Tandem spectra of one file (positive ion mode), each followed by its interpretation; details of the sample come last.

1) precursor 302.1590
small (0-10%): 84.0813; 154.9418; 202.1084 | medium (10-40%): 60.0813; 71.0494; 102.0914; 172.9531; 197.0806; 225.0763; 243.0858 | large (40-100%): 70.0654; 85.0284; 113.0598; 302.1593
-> Lipid: CAR 7:2;O2 (C14H23NO6, [M+H]+). Only the carbons, unsaturation and extra oxygens of the chain are known. Elutes at 34 s.
Peaks: 302.1593 C14H24NO6+ (precursor); 243.0858 C11H15O6+ loss of C3H9N; 225.0763 C11H13O5+ loss of C3H11NO; 197.0806 C10H13O4+; 113.0598 C6H9O2+; 102.0914 C5H12NO+; 85.0284 C4H5O2+; 84.0813 C5H10N+; 71.0494 C4H7O+; 70.0654 C4H8N+; 60.0813 C3H10N+

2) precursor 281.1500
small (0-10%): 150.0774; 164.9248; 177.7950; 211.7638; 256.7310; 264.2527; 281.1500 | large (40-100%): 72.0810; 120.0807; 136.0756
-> Likely formula C14H20N2O4 ([M+H]+, ion C14H21N2O4+). Elutes at 35 s.
Peaks: 281.1500 C14H21N2O4+ (precursor); 136.0756 C8H10NO+; 120.0807 C8H10N+; 72.0810 C4H10N+
Structure candidates for C14H20N2O4 [M+H]+, most likely first: Val-Tyr, CC(C)C(N)C(=O)NC(Cc1ccc(O)cc1)C(=O)O (11%); other (89%)

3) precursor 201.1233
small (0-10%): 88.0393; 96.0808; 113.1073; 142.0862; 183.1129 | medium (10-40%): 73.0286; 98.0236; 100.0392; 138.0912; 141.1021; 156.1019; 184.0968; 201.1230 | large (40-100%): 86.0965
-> Composition C9H17N2O3+; not identified further. Elutes at 35 s.
Peaks: 201.1230 C9H17N2O3+ (precursor); 184.0968 C9H14NO3+ loss of NH3; 183.1129 C9H15N2O2+ loss of H2O; 156.1019 C8H14NO2+ loss of CH3NO; 142.0862 C7H12NO2+ loss of C2H5NO; 141.1021 C7H13N2O+ loss of C2H4O2; 138.0912 C8H12NO+ loss of CH5NO2; 113.1073 C6H13N2+ loss of C3H4O3; 100.0392 C4H6NO2+; 98.0236 C4H4NO2+; 96.0808 C6H10N+; 88.0393 C3H6NO2+; 86.0965 C5H12N+; 73.0286 C3H5O2+

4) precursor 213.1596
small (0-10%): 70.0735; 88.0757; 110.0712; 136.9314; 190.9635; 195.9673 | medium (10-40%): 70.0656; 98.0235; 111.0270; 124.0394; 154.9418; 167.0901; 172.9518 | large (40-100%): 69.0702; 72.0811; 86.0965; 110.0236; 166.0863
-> Composition C11H21N2O2+; not identified further. Elutes at 36 s.
Peaks: 110.0236 C5H4NO2+; 98.0235 C4H4NO2+; 88.0757 C4H10NO+; 86.0965 C5H12N+; 72.0811 C4H10N+; 70.0656 C4H8N+; 69.0702 C5H9+

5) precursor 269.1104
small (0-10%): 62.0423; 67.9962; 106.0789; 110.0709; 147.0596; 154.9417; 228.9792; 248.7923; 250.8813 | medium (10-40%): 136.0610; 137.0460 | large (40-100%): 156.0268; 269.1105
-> Composition C10H18N2NaO5+; not identified further. This ion alone may not settle the call. Elutes at 36 s.
Peaks: 269.1105 C10H18N2NaO5+ (precursor); 156.0268 C4H7NNaO4+; 136.0610 C4H10NO4+

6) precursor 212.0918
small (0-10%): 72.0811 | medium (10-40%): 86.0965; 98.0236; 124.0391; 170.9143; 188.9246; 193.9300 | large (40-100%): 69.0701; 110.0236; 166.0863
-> Likely formula C10H13NO4 ([M+H]+, ion C10H14NO4+). Elutes at 37 s.
Peaks: 166.0863 C9H12NO2+ loss of CH2O2; 124.0391 C6H6NO2+ loss of C4H8O2; 110.0236 C5H4NO2+; 98.0236 C4H4NO2+; 72.0811 C4H10N+; 69.0701 C5H9+
Structure candidates for C10H13NO4 [M+H]+, most likely first: 2-(2,5-dioxopyrrol-1-yl)-4-methylpentanoic acid, CC(C)CC(C(=O)O)N1C(=O)C=CC1=O (17%); 2-(2,5-dioxopyrrol-1-yl)-3-methylpentanoic acid, CCC(C)C(C(=O)O)N1C(=O)C=CC1=O (8%); other (75%)

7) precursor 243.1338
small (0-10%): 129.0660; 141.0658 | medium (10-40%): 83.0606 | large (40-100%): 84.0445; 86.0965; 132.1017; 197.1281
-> Composition C11H19N2O4+; not identified further. Class: Carboxylic acids and derivatives. Elutes at 39 s.
Peaks: 197.1281 C10H17N2O2+ loss of CH2O2; 141.0658 C6H9N2O2+; 132.1017 C6H14NO2+; 129.0660 C5H9N2O2+; 86.0965 C5H12N+; 84.0445 C4H6NO+; 83.0606 C4H7N2+

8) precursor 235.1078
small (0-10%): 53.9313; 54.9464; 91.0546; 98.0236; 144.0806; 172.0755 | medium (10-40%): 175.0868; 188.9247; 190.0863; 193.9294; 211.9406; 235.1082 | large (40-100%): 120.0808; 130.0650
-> Composition C12H15N2O3+; not identified further. Class: Carboxylic acids and derivatives. Elutes at 53 s.
Peaks: 235.1082 C12H15N2O3+ (precursor); 190.0863 C11H12NO2+ loss of CH3NO; 175.0868 C10H11N2O+ loss of C2H4O2; 172.0755 C11H10NO+ loss of CH5NO2; 144.0806 C10H10N+ loss of C2H5NO3; 130.0650 C9H8N+; 120.0808 C8H10N+; 98.0236 C4H4NO2+; 91.0546 C7H7+
Structure candidates for C12H14N2O3 [M+H]+, most likely first: 2-benzyl-6-oxo-1,3-diazinane-4-carboxylic acid, O=C1CC(C(=O)O)NC(Cc2ccccc2)N1 (7%); O=C(O)CC1NCC(c2ccccc2)NC1=O (in silico) (5%); other (88%)

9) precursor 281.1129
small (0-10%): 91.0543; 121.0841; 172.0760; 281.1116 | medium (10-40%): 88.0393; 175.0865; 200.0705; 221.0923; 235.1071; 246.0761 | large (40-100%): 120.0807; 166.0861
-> [M+H]+, C13H16N2O5, NC(CC(=O)O)C(=O)NC(Cc1ccccc1)C(=O)O, Asp-Phe [level 2]. Elutes at 58 s.
Peaks: 281.1116 C13H17N2O5+ (precursor); 246.0761 C13H12NO4+ loss of H2O + NH3; 235.1071 C12H15N2O3+ loss of CH2O2; 221.0923 C11H13N2O3+ from *C(N)C(=O)NC(Cc1ccccc1)C(=O)O; 200.0705 C12H10NO2+ loss of CH7NO3; 175.0865 C10H11N2O+; 172.0760 C11H10NO+; 166.0861 C9H12NO2+ from *NC(Cc1ccccc1)C(=O)O; 120.0807 C8H10N+ phenylalanine immonium; 91.0543 C7H7+ benzyl/tropylium; 88.0393 C3H6NO2+

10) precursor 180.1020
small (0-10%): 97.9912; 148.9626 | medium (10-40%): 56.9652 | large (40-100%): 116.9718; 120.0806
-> Likely formula C10H13NO2 ([M+H]+, ion C10H14NO2+). Elutes at 75 s.
Peaks: 120.0806 C8H10N+ loss of C2H4O2
Structure candidates for C10H13NO2 [M+H]+, most likely first: Methyl l-phenylalaninate, COC(=O)C(N)Cc1ccccc1 (12%); other (88%)

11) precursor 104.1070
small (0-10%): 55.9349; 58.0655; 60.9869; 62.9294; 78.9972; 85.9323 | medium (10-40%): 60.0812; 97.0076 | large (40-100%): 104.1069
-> Choline, C[N+](C)(C)CCO; C5H14NO, [M]+. No standard was run. Elutes at 75 s.
Peaks: 104.1069 C5H14NO+ (precursor); 60.0812 C3H10N+ protonated trimethylamine; 58.0655 C3H8N+ dimethyliminium
Structure candidates for C5H14NO [M]+, most likely first: Choline, C[N+](C)(C)CCO (95%); other (5%)

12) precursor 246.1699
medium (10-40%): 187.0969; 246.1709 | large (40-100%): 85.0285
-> Composition C12H24NO4+; not identified further. Elutes at 81 s.
Peaks: 246.1709 C12H24NO4+ (precursor); 187.0969 C9H15O4+ loss of C3H9N; 85.0285 C4H5O2+

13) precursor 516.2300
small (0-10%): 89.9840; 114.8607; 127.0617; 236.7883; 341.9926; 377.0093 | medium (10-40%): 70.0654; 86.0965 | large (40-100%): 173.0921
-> Likely formula C21H33N5O10 ([M+H]+, ion C21H34N5O10+). Class: Polypeptides. Elutes at 92 s.
Peaks: 173.0921 C7H13N2O3+; 127.0617 C4H7N4O+; 86.0965 C5H12N+; 70.0654 C4H8N+

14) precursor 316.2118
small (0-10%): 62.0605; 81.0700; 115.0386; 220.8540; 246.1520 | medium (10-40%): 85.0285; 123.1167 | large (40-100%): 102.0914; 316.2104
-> Likely formula C16H29NO5 ([M+H]+, ion C16H30NO5+). Elutes at 117 s.
Peaks: 316.2104 C16H30NO5+ (precursor); 123.1167 C9H15+; 115.0386 C5H7O3+; 102.0914 C5H12NO+; 85.0285 C4H5O2+; 81.0700 C6H9+; 62.0605 C2H8NO+
Structure candidates for C16H29NO5 [M+H]+, most likely first: COC(=O)CCC(=O)OCCN1C(C)(C)CC(O)CC1(C)C (11%); CC1(C)CC(OC(=O)CCCC(=O)O)CC(C)(C)N1CCO (in silico) (3%); COC(=O)CCC(=O)OC1CC(C)(C)N(CCO)C(C)(C)C1 (in silico) (3%); other (83%)

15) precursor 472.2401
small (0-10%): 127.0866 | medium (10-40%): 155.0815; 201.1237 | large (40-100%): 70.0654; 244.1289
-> Composition C20H34N5O8+; not identified further. Elutes at 123 s.
Peaks: 244.1289 C10H18N3O4+; 201.1237 C9H17N2O3+; 155.0815 C7H11N2O2+; 127.0866 C6H11N2O+; 70.0654 C4H8N+

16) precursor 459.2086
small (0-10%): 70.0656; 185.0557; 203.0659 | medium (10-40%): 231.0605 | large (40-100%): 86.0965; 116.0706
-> Composition C19H31N4O9+; not identified further. Class: Polypeptides. Elutes at 129 s.
Peaks: 231.0605 C8H11N2O6+; 203.0659 C7H11N2O5+; 185.0557 C7H9N2O4+; 116.0706 C5H10NO2+; 86.0965 C5H12N+; 70.0656 C4H8N+

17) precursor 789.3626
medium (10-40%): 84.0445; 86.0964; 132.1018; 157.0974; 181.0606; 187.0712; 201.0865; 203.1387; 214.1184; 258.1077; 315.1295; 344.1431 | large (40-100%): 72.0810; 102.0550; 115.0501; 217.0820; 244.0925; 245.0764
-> Likely formula C32H52N8O15 ([M+H]+, ion C32H53N8O15+). Elutes at 153 s.
Peaks: 344.1431 C26H18N+; 258.1077 C10H16N3O5+; 245.0764 C9H13N2O6+; 244.0925 C9H14N3O5+; 217.0820 C8H13N2O5+; 214.1184 C9H16N3O3+; 203.1387 C9H19N2O3+; 201.0865 C8H13N2O4+; 187.0712 C7H11N2O4+; 181.0606 C8H9N2O3+; 157.0974 C7H13N2O2+; 132.1018 C6H14NO2+; 115.0501 C4H7N2O2+; 102.0550 C4H8NO2+; 86.0964 C5H12N+; 84.0445 C4H6NO+; 72.0810 C4H10N+

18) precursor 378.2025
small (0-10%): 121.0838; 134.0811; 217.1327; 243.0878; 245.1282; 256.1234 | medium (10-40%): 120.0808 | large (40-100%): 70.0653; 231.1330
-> Likely formula C19H27N3O5 ([M+H]+, ion C19H28N3O5+). Elutes at 159 s.
Peaks: 245.1282 C14H17N2O2+; 231.1330 C10H19N2O4+; 217.1327 C13H17N2O+; 134.0811 C5H12NO3+; 120.0808 C8H10N+; 70.0653 C4H8N+

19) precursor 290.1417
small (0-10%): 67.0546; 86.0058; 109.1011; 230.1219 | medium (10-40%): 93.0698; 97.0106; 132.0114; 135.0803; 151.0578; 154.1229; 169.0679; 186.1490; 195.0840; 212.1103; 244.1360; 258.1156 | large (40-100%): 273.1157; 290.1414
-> Likely formula C13H23NO4S ([M+H]+, ion C13H24NO4S+). Class: Carboxylic acids and derivatives. Elutes at 204 s.
Peaks: 290.1414 C13H24NO4S+ (precursor); 273.1157 C13H21O4S+ loss of NH3; 258.1156 C12H20NO3S+ loss of CH4O; 244.1360 C12H22NO2S+ loss of CH2O2; 212.1103 C11H18NOS+ loss of C2H6O3; 195.0840 C11H15OS+ loss of C2H9NO3; 186.1490 C10H20NO2+; 169.0679 C9H13OS+; 154.1229 C9H16NO+; 151.0578 C9H11S+; 135.0803 C9H11O+; 132.0114 C4H6NO2S+; 109.1011 C8H13+; 97.0106 C5H5S+; 93.0698 C7H9+; 86.0058 C3H4NS+; 67.0546 C5H7+
Structure candidates for C13H23NO4S [M+H]+, most likely first: COC(=O)CCCCCCCC1NC(C(=O)O)CS1 (in silico) (19%); other (81%)

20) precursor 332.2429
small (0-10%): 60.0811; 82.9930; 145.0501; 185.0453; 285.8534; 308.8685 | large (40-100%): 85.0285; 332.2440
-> Fragments are those of a acylcarnitine. Mass fits CAR 10:0;O, C17H33NO5, as [M+H]+. Elutes at 234 s.
Peaks: 332.2440 C17H34NO5+ (precursor); 145.0501 C6H9O4+; 85.0285 C4H5O2+; 60.0811 C3H10N+

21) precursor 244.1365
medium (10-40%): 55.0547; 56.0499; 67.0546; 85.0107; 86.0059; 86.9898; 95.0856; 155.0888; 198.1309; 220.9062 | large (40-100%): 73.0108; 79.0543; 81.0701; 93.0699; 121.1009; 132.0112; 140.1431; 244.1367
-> Composition C12H22NO2S+; not identified further. Class: Carboxylic acids and derivatives. Elutes at 245 s.
Peaks: 244.1367 C12H22NO2S+ (precursor); 198.1309 C11H20NS+ loss of CH2O2; 155.0888 C9H15S+ loss of C3H7NO2; 140.1431 C9H18N+; 132.0112 C4H6NO2S+; 121.1009 C9H13+; 95.0856 C7H11+; 93.0699 C7H9+; 86.9898 C3H3OS+; 86.0059 C3H4NS+; 85.0107 C4H5S+; 81.0701 C6H9+; 79.0543 C6H7+; 73.0108 C3H5S+; 67.0546 C5H7+; 56.0499 C3H6N+; 55.0547 C4H7+

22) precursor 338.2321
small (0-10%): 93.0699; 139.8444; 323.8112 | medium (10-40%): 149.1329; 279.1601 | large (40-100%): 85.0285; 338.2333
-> Composition C19H32NO4+; not identified further. Class: Fatty Acyls. Elutes at 254 s.
Peaks: 338.2333 C19H32NO4+ (precursor); 149.1329 C11H17+; 93.0699 C7H9+; 85.0285 C4H5O2+

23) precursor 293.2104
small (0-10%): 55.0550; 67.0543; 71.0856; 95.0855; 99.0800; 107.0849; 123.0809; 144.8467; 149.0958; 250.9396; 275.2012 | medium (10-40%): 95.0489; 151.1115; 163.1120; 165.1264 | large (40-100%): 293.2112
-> Composition C18H29O3+; not identified further. Elutes at 260 s.
Peaks: 293.2112 C18H29O3+ (precursor); 275.2012 C18H27O2+ loss of H2O; 165.1264 C11H17O+; 163.1120 C11H15O+; 151.1115 C10H15O+; 149.0958 C10H13O+; 123.0809 C8H11O+; 107.0849 C8H11+; 99.0800 C6H11O+; 95.0855 C7H11+; 95.0489 C6H7O+; 71.0856 C5H11+; 67.0543 C5H7+; 55.0550 C4H7+

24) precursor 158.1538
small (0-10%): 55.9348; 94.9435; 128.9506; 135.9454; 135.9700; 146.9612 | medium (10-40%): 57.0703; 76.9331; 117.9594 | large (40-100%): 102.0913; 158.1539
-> Likely formula C9H19NO ([M+H]+, ion C9H20NO+). Elutes at 275 s.
Peaks: 158.1539 C9H20NO+ (precursor); 102.0913 C5H12NO+ loss of C4H8; 57.0703 C4H9+

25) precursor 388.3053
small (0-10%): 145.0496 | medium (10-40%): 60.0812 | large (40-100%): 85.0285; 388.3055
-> Level 3: CAR 14:0;O | C21H41NO5 | [M+H]+. Elutes at 316 s.
Peaks: 388.3055 C21H42NO5+ (precursor); 145.0496 C6H9O4+; 85.0285 C4H5O2+; 60.0812 C3H10N+

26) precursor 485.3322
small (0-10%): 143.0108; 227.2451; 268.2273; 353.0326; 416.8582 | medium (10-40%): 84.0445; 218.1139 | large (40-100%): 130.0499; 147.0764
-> Likely formula C24H44N4O6 ([M+H]+, ion C24H45N4O6+). Elutes at 343 s.
Peaks: 268.2273 C16H30NO2+; 218.1139 C8H16N3O4+; 147.0764 C5H11N2O3+; 130.0499 C5H8NO3+; 84.0445 C4H6NO+
Structure candidates for C24H44N4O6 [M+H]+, most likely first: CCCCCCCCCCCCCC(=O)NCC(=O)NC(C)C(=O)NC(CCC(N)=O)C(=O)O (49%); other (51%)

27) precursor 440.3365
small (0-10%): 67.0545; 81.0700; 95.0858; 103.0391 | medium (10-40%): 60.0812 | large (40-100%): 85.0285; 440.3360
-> Lipid: CAR 18:2;O (C25H45NO5, [M+H]+). Elutes at 344 s.
Peaks: 440.3360 C25H46NO5+ (precursor); 103.0391 C4H7O3+; 95.0858 C7H11+; 85.0285 C4H5O2+; 81.0700 C6H9+; 67.0545 C5H7+; 60.0812 C3H10N+

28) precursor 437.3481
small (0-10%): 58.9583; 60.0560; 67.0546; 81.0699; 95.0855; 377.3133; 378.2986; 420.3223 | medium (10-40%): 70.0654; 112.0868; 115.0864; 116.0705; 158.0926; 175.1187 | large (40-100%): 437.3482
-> Likely formula C24H44N4O3 ([M+H]+, ion C24H45N4O3+). Elutes at 351 s.
Peaks: 437.3482 C24H45N4O3+ (precursor); 420.3223 C24H42N3O3+ loss of NH3; 175.1187 C6H15N4O2+; 158.0926 C6H12N3O2+; 116.0705 C5H10NO2+; 115.0864 C5H11N2O+; 112.0868 C5H10N3+; 95.0855 C7H11+; 81.0699 C6H9+; 70.0654 C4H8N+; 67.0546 C5H7+

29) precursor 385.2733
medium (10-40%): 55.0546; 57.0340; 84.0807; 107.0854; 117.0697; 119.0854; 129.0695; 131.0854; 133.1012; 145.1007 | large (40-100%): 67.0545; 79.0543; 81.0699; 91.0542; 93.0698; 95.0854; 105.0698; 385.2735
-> Formula only (level 4): ion C25H37O3+; adduct uncertain. Elutes at 354 s.
Peaks: 385.2735 C25H37O3+ (precursor); 145.1007 C11H13+; 133.1012 C10H13+; 131.0854 C10H11+; 129.0695 C10H9+; 119.0854 C9H11+; 117.0697 C9H9+; 107.0854 C8H11+; 105.0698 C8H9+; 95.0854 C7H11+; 93.0698 C7H9+; 91.0542 C7H7+; 81.0699 C6H9+; 79.0543 C6H7+; 67.0545 C5H7+; 57.0340 C3H5O+; 55.0546 C4H7+

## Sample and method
Organism or sample type: Mus musculus
MS platform: Q Exactive
Method: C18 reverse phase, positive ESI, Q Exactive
Extract: methanol-water (1:1)
Material: kidney
Sex: female
Study: ABX 3D Mouse Plates 17-21
